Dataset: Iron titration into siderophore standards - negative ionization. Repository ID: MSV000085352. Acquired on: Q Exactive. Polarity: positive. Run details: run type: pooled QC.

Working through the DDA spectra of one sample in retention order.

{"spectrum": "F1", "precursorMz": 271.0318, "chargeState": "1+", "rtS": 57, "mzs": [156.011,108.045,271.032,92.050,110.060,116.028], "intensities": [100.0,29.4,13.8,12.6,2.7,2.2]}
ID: Neutral formula C9H10N4O2S2 ([M+H]+); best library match sulfamethizole, SMILES Cc1nnc(NS(=O)(=O)c2ccc(N)cc2)s1.
Peak formulas, by exact mass: m/z 271.032 C9H11N4O2S2+ precursor | m/z 156.011 C6H6NO2S+ | m/z 116.028 C3H6N3S+ | m/z 110.060 C6H8NO+ | m/z 108.045 C6H6NO+ | m/z 92.050 C6H6N+

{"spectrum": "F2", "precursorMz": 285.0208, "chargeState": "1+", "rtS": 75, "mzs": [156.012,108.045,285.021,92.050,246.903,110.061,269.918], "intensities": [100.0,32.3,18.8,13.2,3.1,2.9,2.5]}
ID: C10H9ClN4O2S, seen as [M+H]+. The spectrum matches Sulfachloropyridazine, Nc1ccc(S(=O)(=O)Nc2ccc(Cl)nn2)cc1 (MSI level 2).
Peak formulas, by exact mass: m/z 285.021 C10H10ClN4O2S+ precursor | m/z 156.012 C6H6NO2S+ | m/z 110.061 C6H8NO+ | m/z 108.045 C6H6NO+ | m/z 92.050 C6H6N+

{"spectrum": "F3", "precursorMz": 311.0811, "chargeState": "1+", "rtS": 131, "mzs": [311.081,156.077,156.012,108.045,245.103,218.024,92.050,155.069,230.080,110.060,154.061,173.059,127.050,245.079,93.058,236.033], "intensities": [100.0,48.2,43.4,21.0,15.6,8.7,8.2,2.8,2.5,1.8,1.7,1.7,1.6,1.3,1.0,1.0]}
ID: [M+H]+ of Sulfadimethoxine (C12H14N4O4S); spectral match. c1(OC)nc(NS(=O)(=O)c2ccc(N)cc2)cc(OC)n1.
Peak formulas, by exact mass: m/z 311.081 C12H15N4O4S+ precursor | m/z 245.103 C12H13N4O2+ (H2O2S lost) | m/z 218.024 C6H8N3O4S+ (C6H7N lost) | m/z 156.077 C6H10N3O2+ | m/z 156.012 C6H6NO2S+ | m/z 154.061 C6H8N3O2+ | m/z 127.050 C5H7N2O2+ | m/z 110.060 C6H8NO+ | m/z 108.045 C6H6NO+ | m/z 92.050 C6H6N+

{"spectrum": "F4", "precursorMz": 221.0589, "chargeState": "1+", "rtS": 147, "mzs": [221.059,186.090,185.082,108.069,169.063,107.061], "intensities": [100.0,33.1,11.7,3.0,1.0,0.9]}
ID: C10H10ClN4+; most likely C10H9ClN4 as [M+H]+. No structure assigned. (p = 0.98).
Peak formulas, by exact mass: m/z 221.059 C10H10ClN4+ precursor | m/z 186.090 C10H10N4+• | m/z 185.082 C10H9N4+ (HCl lost)
Possible structures for C10H9ClN4 [M+H]+ (probability): 4-N-(6-chloropyridazin-3-yl)benzene-1,4-diamine, Nc1ccc(Nc2ccc(Cl)nn2)cc1 0.15 | 4-N-(5-chloropyrimidin-2-yl)benzene-1,4-diamine, Nc1ccc(Nc2ncc(Cl)cn2)cc1 0.04 | Nc1ccc(Nc2nccc(Cl)n2)cc1 (in silico) 0.03 | none of these 0.78

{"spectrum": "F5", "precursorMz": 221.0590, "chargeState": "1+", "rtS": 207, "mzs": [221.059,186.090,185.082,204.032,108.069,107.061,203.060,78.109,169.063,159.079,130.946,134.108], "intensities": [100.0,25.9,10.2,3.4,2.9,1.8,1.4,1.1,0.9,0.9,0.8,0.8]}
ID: C10H10ClN4+; most likely C10H9ClN4 as [M+H]+. No structure assigned. (p = 0.97).
Peak formulas, by exact mass: m/z 221.059 C10H10ClN4+ precursor | m/z 204.032 C10H7ClN3+ (NH3 lost) | m/z 186.090 C10H10N4+• | m/z 185.082 C10H9N4+ (HCl lost) | m/z 108.069 C6H8N2+• | m/z 107.061 C6H7N2+
Possible structures for C10H9ClN4 [M+H]+ (probability): 4-N-(6-chloropyridazin-3-yl)benzene-1,4-diamine, Nc1ccc(Nc2ccc(Cl)nn2)cc1 0.15 | 4-N-(5-chloropyrimidin-2-yl)benzene-1,4-diamine, Nc1ccc(Nc2ncc(Cl)cn2)cc1 0.04 | Nc1ccc(Nc2nccc(Cl)n2)cc1 (in silico) 0.03 | none of these 0.78

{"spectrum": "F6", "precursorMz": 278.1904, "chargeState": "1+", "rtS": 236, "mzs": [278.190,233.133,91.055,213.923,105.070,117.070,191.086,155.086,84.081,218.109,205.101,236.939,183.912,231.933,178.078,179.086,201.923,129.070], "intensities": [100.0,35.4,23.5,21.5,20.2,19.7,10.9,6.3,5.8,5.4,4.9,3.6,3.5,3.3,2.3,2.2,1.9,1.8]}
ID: The ion is C20H24N+. (p = 1.00).
Peak formulas, by exact mass: m/z 278.190 C20H24N+ precursor | m/z 233.133 C18H17+ (C2H7N lost) | m/z 218.109 C17H14+• | m/z 205.101 C16H13+ (C4H11N lost) | m/z 191.086 C15H11+ (C5H13N lost) | m/z 179.086 C14H11+ (C6H13N lost) | m/z 155.086 C12H11+ | m/z 129.070 C10H9+ | m/z 117.070 C9H9+ | m/z 105.070 C8H9+ | m/z 91.055 C7H7+ | m/z 84.081 C5H10N+

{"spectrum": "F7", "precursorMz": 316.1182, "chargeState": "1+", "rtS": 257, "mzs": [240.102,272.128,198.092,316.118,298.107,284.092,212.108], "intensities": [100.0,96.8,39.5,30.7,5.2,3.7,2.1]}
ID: Tentative composition C17H18NO5+. (p = 0.52).
Peak formulas, by exact mass: m/z 316.118 C17H18NO5+ precursor | m/z 272.128 C16H18NO3+ (CO2 lost) | m/z 240.102 C15H14NO2+ (C2H4O3 lost) | m/z 198.092 C13H12NO+

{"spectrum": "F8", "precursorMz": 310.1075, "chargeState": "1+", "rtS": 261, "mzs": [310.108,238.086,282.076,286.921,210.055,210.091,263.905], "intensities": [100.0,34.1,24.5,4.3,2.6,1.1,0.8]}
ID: The ion is C18H16NO4+. (p = 0.98).
Peak formulas, by exact mass: m/z 310.108 C18H16NO4+ precursor | m/z 282.076 C16H12NO4+ (C2H4 lost) | m/z 238.086 C15H12NO2+ (C3H4O2 lost) | m/z 210.055 C13H8NO2+

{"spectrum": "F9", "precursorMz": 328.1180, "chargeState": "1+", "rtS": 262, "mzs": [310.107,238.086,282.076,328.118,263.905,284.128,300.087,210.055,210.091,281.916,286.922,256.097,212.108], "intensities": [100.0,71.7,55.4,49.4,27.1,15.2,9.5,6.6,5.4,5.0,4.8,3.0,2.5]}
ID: C18H18NO5+; most likely C18H17NO5 as [M+H]+. No structure assigned. (p = 0.96).
Peak formulas, by exact mass: m/z 328.118 C18H18NO5+ precursor | m/z 310.107 C18H16NO4+ (H2O lost) | m/z 300.087 C16H14NO5+ (C2H4 lost) | m/z 284.128 C17H18NO3+ (CO2 lost) | m/z 282.076 C16H12NO4+ (C2H6O lost) | m/z 238.086 C15H12NO2+ (C3H6O3 lost) | m/z 210.091 C14H12NO+ | m/z 210.055 C13H8NO2+

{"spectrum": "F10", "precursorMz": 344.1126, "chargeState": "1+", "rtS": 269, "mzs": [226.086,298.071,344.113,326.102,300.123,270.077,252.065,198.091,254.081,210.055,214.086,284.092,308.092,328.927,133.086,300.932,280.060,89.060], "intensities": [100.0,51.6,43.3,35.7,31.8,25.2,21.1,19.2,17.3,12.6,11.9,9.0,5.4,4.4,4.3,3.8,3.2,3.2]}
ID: C18H18NO6+; most likely C18H17NO6 as [M+H]+. No structure assigned. (p = 0.87).
Peak formulas, by exact mass: m/z 344.113 C18H18NO6+ precursor | m/z 326.102 C18H16NO5+ (H2O lost) | m/z 308.092 C18H14NO4+ (2 H2O lost) | m/z 300.123 C17H18NO4+ (CO2 lost) | m/z 298.071 C16H12NO5+ (C2H6O lost) | m/z 284.092 C16H14NO4+ (C2H4O2 lost) | m/z 270.077 C15H12NO4+ (C3H6O2 lost) | m/z 254.081 C15H12NO3+ (C3H6O3 lost) | m/z 252.065 C15H10NO3+ (C3H8O3 lost) | m/z 226.086 C14H12NO2+ | m/z 214.086 C13H12NO2+ | m/z 210.055 C13H8NO2+ | m/z 198.091 C13H12NO+

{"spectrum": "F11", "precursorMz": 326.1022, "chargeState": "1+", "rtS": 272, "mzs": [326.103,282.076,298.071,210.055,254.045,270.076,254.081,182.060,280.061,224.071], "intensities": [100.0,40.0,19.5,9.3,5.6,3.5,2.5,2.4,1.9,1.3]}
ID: The ion is C18H16NO5+. (p = 0.95).
Peak formulas, by exact mass: m/z 326.103 C18H16NO5+ precursor | m/z 298.071 C16H12NO5+ (C2H4 lost) | m/z 282.076 C16H12NO4+ (C2H4O lost) | m/z 280.061 C16H10NO4+ (C2H6O lost) | m/z 270.076 C15H12NO4+ (C3H4O lost) | m/z 254.081 C15H12NO3+ (C3H4O2 lost) | m/z 254.045 C14H8NO4+ (C4H8O lost) | m/z 210.055 C13H8NO2+ | m/z 182.060 C12H8NO+

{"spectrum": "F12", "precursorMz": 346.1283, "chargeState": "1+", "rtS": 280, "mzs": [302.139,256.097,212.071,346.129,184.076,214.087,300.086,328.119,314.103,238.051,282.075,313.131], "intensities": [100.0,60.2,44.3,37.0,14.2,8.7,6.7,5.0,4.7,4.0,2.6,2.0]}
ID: Tentative composition C18H20NO6+. (p = 0.73).
Peak formulas, by exact mass: m/z 346.129 C18H20NO6+ precursor | m/z 328.119 C18H18NO5+ (H2O lost) | m/z 314.103 C17H16NO5+ (CH4O lost) | m/z 302.139 C17H20NO4+ (CO2 lost) | m/z 256.097 C15H14NO3+ (C3H6O3 lost) | m/z 214.087 C13H12NO2+ | m/z 212.071 C13H10NO2+ | m/z 184.076 C12H10NO+

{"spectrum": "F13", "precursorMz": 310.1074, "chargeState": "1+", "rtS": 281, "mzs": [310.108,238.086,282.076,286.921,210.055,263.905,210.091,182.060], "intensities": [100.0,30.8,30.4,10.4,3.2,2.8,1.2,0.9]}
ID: The ion is C18H16NO4+. (p = 0.98).
Peak formulas, by exact mass: m/z 310.108 C18H16NO4+ precursor | m/z 282.076 C16H12NO4+ (C2H4 lost) | m/z 238.086 C15H12NO2+ (C3H4O2 lost) | m/z 210.055 C13H8NO2+
Possible structures for C18H15NO4 [M+H]+ (probability): ethyl 4-(1,3-dioxo-4H-isoquinolin-2-yl)benzoate, CCOC(=O)c1ccc(N2C(=O)Cc3ccccc3C2=O)cc1 0.05 | ethyl 2-(4-hydroxyphenyl)-4-oxoquinoline-1-carboxylate, CCOC(=O)n1c(-c2ccc(O)cc2)cc(=O)c2ccccc21 0.03 | ethyl N-(2-oxo-3-phenylchromen-7-yl)carbamate, CCOC(=O)Nc1ccc2cc(-c3ccccc3)c(=O)oc2c1 0.03 | none of these 0.89

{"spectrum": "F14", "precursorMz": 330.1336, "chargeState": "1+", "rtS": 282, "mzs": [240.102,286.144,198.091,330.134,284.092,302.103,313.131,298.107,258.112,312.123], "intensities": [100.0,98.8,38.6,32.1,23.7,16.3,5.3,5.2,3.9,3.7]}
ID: C18H20NO5+; most likely C18H19NO5 as [M+H]+. No structure assigned. (p = 0.73).
Peak formulas, by exact mass: m/z 330.134 C18H20NO5+ precursor | m/z 302.103 C16H16NO5+ (C2H4 lost) | m/z 298.107 C17H16NO4+ (CH4O lost) | m/z 286.144 C17H20NO3+ (CO2 lost) | m/z 284.092 C16H14NO4+ (C2H6O lost) | m/z 240.102 C15H14NO2+ (C3H6O3 lost) | m/z 198.091 C13H12NO+

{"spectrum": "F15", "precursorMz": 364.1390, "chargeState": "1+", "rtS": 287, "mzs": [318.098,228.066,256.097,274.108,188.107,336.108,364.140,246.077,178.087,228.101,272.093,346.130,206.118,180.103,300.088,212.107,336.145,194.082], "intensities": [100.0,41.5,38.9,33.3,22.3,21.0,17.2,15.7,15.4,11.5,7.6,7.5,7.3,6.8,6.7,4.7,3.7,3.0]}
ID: C18H22NO7+; most likely C18H21NO7 as [M+H]+. No structure assigned. (p = 0.93).
Peak formulas, by exact mass: m/z 364.140 C18H22NO7+ precursor | m/z 346.130 C18H20NO6+ (H2O lost) | m/z 336.108 C16H18NO7+ (C2H4 lost) | m/z 318.098 C16H16NO6+ (C2H6O lost) | m/z 300.088 C16H14NO5+ (C2H8O2 lost) | m/z 274.108 C15H16NO4+ (C3H6O3 lost) | m/z 272.093 C15H14NO4+ (C3H8O3 lost) | m/z 256.097 C15H14NO3+ | m/z 246.077 C13H12NO4+ | m/z 228.066 C13H10NO3+ | m/z 212.107 C14H14NO+ | m/z 206.118 C12H16NO2+ | m/z 188.107 C12H14NO+ | m/z 180.103 C10H14NO2+ | m/z 178.087 C10H12NO2+

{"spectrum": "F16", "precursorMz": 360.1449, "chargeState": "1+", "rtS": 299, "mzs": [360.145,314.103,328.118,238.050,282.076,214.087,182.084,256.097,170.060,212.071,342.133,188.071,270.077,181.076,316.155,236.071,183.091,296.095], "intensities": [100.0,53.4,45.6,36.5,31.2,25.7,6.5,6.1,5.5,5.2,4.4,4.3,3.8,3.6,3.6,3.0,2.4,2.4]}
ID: C19H22NO6+; most likely C19H21NO6 as [M+H]+. No structure assigned. (p = 0.93).
Peak formulas, by exact mass: m/z 360.145 C19H22NO6+ precursor | m/z 342.133 C19H20NO5+ (H2O lost) | m/z 328.118 C18H18NO5+ (CH4O lost) | m/z 316.155 C18H22NO4+ (CO2 lost) | m/z 314.103 C17H16NO5+ (C2H6O lost) | m/z 282.076 C16H12NO4+ (C3H10O2 lost) | m/z 270.077 C15H12NO4+ (C4H10O2 lost) | m/z 256.097 C15H14NO3+ | m/z 214.087 C13H12NO2+ | m/z 212.071 C13H10NO2+ | m/z 188.071 C11H10NO2+ | m/z 170.060 C11H8NO+

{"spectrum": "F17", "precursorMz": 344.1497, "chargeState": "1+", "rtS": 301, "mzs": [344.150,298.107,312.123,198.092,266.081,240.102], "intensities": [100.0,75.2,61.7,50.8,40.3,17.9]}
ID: C19H22NO5+; most likely C19H21NO5 as [M+H]+. No structure assigned. (p = 0.92).
Peak formulas, by exact mass: m/z 344.150 C19H22NO5+ precursor | m/z 312.123 C18H18NO4+ (CH4O lost) | m/z 298.107 C17H16NO4+ (C2H6O lost) | m/z 266.081 C16H12NO3+ (C3H10O2 lost) | m/z 240.102 C15H14NO2+ | m/z 198.092 C13H12NO+

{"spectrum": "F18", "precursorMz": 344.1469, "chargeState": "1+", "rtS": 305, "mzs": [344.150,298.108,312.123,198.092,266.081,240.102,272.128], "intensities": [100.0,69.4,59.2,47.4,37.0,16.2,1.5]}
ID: No annotation.

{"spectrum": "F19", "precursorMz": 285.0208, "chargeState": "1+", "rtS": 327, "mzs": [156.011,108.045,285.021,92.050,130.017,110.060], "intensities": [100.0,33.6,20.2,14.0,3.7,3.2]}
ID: Level 2: Sulfachloropyridazine | C10H9ClN4O2S | [M+H]+ | Nc1ccc(S(=O)(=O)Nc2ccc(Cl)nn2)cc1.
Peak formulas, by exact mass: m/z 285.021 C10H10ClN4O2S+ precursor | m/z 156.011 C6H6NO2S+ | m/z 130.017 C4H5ClN3+ | m/z 110.060 C6H8NO+ | m/z 108.045 C6H6NO+ | m/z 92.050 C6H6N+

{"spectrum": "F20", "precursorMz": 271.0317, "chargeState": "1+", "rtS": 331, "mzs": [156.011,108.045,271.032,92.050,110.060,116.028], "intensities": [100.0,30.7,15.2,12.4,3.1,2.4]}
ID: Level 2: sulfamethizole | C9H10N4O2S2 | [M+H]+ | Cc1nnc(NS(=O)(=O)c2ccc(N)cc2)s1.
Peak formulas, by exact mass: m/z 271.032 C9H11N4O2S2+ precursor | m/z 156.011 C6H6NO2S+ | m/z 116.028 C3H6N3S+ | m/z 110.060 C6H8NO+ | m/z 108.045 C6H6NO+ | m/z 92.050 C6H6N+

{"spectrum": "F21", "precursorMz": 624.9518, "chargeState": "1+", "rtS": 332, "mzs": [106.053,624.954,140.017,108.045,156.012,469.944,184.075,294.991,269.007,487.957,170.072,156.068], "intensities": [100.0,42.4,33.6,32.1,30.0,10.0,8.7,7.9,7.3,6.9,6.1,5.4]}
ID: Unassigned.

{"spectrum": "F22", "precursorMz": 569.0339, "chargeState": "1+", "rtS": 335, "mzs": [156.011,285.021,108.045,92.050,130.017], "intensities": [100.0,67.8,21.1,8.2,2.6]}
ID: The ion is C20H19Cl2N8O4S2+. Likely class: Benzene and substituted derivatives. (p = 1.00).
Peak formulas, by exact mass: m/z 108.045 C6H6NO+ | m/z 92.050 C6H6N+

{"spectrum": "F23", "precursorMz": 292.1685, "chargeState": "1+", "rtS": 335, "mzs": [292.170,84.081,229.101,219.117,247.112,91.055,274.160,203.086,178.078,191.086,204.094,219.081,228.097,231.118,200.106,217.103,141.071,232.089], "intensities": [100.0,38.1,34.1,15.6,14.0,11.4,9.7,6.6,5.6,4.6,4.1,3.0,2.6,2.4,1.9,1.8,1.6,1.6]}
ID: C20H22NO+; most likely C20H21NO as [M+H]+. No structure assigned. (p = 0.93).
Peak formulas, by exact mass: m/z 292.170 C20H22NO+ precursor | m/z 274.160 C20H20N+ (H2O lost) | m/z 247.112 C18H15O+ (C2H7N lost) | m/z 231.118 C18H15+ (C2H7NO lost) | m/z 229.101 C18H13+ (C2H9NO lost) | m/z 219.117 C17H15+ (C3H7NO lost) | m/z 219.081 C16H11O+ (C4H11N lost) | m/z 204.094 C16H12+• | m/z 203.086 C16H11+ (C4H11NO lost) | m/z 191.086 C15H11+ | m/z 178.078 C14H10+• | m/z 141.071 C11H9+ | m/z 91.055 C7H7+ | m/z 84.081 C5H10N+
Possible structures for C20H21NO [M+H]+ (probability): CN(C)CCC=C1c2ccccc2C2OC2c2ccccc21 0.24 | CN(C)CCC=C1c2ccccc2CC(=O)c2ccccc21 (in silico) 0.14 | none of these 0.62

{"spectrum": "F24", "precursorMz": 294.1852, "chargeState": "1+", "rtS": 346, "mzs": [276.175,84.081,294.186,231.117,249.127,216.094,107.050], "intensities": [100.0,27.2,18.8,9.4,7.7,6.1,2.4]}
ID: C20H24NO+; most likely C20H23NO as [M+H]+. No structure assigned. (p = 1.00).
Peak formulas, by exact mass: m/z 294.186 C20H24NO+ precursor | m/z 276.175 C20H22N+ (H2O lost) | m/z 249.127 C18H17O+ (C2H7N lost) | m/z 231.117 C18H15+ (C2H9NO lost) | m/z 84.081 C5H10N+
Possible structures for C20H23NO [M+H]+ (probability): E-10-Hydroxyamitriptyline, CN(C)CCC=C1c2ccccc2CC(O)c2ccccc21 0.30 | CN(C)CCCC1(O)c2ccccc2C=Cc2ccccc21 0.23 | CN(C)CC(O)C=C1c2ccccc2CCc2ccccc21 0.17 | CN(C)CCCC1(O)C=c2ccccc2=Cc2ccccc21 0.12 | none of these 0.18

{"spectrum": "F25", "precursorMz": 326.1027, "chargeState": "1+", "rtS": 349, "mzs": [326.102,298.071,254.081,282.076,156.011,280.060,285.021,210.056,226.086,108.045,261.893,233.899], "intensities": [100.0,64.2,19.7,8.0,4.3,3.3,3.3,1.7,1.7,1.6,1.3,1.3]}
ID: C18H16NO5+; most likely C18H15NO5 as [M+H]+. No structure assigned. (p = 0.95).
Peak formulas, by exact mass: m/z 326.102 C18H16NO5+ precursor | m/z 298.071 C16H12NO5+ (C2H4 lost) | m/z 282.076 C16H12NO4+ (C2H4O lost) | m/z 280.060 C16H10NO4+ (C2H6O lost) | m/z 254.081 C15H12NO3+ (C3H4O2 lost)

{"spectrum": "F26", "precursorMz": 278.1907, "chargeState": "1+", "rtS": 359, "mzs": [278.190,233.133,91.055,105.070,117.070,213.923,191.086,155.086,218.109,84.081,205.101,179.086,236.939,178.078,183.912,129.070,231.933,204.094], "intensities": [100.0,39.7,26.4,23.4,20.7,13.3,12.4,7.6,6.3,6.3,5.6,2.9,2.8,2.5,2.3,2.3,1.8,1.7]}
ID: Neutral formula C20H23N ([M+H]+); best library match Amitriptyline, SMILES CN(C)CCC=C1c2ccccc2CCc2ccccc21.
Peak formulas, by exact mass: m/z 278.190 C20H24N+ precursor | m/z 233.133 C18H17+ (C2H7N lost) | m/z 218.109 C17H14+• | m/z 205.101 C16H13+ (C4H11N lost) | m/z 191.086 C15H11+ (C5H13N lost) | m/z 179.086 C14H11+ (C6H13N lost) | m/z 155.086 C12H11+ | m/z 129.070 C10H9+ | m/z 117.070 C9H9+ | m/z 105.070 C8H9+ | m/z 91.055 C7H7+ benzyl/tropylium | m/z 84.081 C5H10N+

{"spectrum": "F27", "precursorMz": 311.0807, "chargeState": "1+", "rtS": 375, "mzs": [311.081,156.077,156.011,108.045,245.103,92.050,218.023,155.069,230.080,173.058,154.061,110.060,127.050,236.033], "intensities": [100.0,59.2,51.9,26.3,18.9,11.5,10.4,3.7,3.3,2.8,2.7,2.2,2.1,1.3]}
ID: Putatively Sulfadimethoxine (C12H14N4O4S, [M+H]+): COc1cc(NS(=O)(=O)c2ccc(N)cc2)nc(OC)n1.
Peak formulas, by exact mass: m/z 311.081 C12H15N4O4S+ precursor | m/z 245.103 C12H13N4O2+ (H2O2S lost) | m/z 218.023 C6H8N3O4S+ (C6H7N lost) | m/z 156.077 C6H10N3O2+ | m/z 156.011 C6H6NO2S+ | m/z 154.061 C6H8N3O2+ | m/z 127.050 C5H7N2O2+ | m/z 110.060 C6H8NO+ | m/z 108.045 C6H6NO+ | m/z 92.050 C6H6N+

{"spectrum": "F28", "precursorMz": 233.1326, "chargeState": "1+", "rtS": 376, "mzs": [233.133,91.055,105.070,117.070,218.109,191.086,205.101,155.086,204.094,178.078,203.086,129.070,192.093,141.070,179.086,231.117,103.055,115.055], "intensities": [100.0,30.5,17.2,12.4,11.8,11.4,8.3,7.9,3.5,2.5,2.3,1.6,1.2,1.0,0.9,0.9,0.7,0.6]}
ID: The ion is C18H17+. Possibly formed in the source. (p = 1.00).
Peak formulas, by exact mass: m/z 233.133 C18H17+ precursor | m/z 218.109 C17H14+• | m/z 205.101 C16H13+ (C2H4 lost) | m/z 204.094 C16H12+• | m/z 203.086 C16H11+ (C2H6 lost) | m/z 191.086 C15H11+ (C3H6 lost) | m/z 155.086 C12H11+ (C6H6 lost) | m/z 129.070 C10H9+ | m/z 117.070 C9H9+ | m/z 105.070 C8H9+ | m/z 91.055 C7H7+

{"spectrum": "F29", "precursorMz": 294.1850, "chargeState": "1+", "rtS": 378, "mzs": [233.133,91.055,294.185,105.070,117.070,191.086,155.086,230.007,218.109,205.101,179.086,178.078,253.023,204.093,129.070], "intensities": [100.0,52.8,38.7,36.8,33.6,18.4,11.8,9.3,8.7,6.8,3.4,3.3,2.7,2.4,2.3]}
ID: The ion is C20H24NO+. (p = 1.00).
Peak formulas, by exact mass: m/z 294.185 C20H24NO+ precursor | m/z 233.133 C18H17+ (C2H7NO lost) | m/z 205.101 C16H13+ (C4H11NO lost) | m/z 191.086 C15H11+ | m/z 155.086 C12H11+ | m/z 117.070 C9H9+ | m/z 105.070 C8H9+ | m/z 91.055 C7H7+
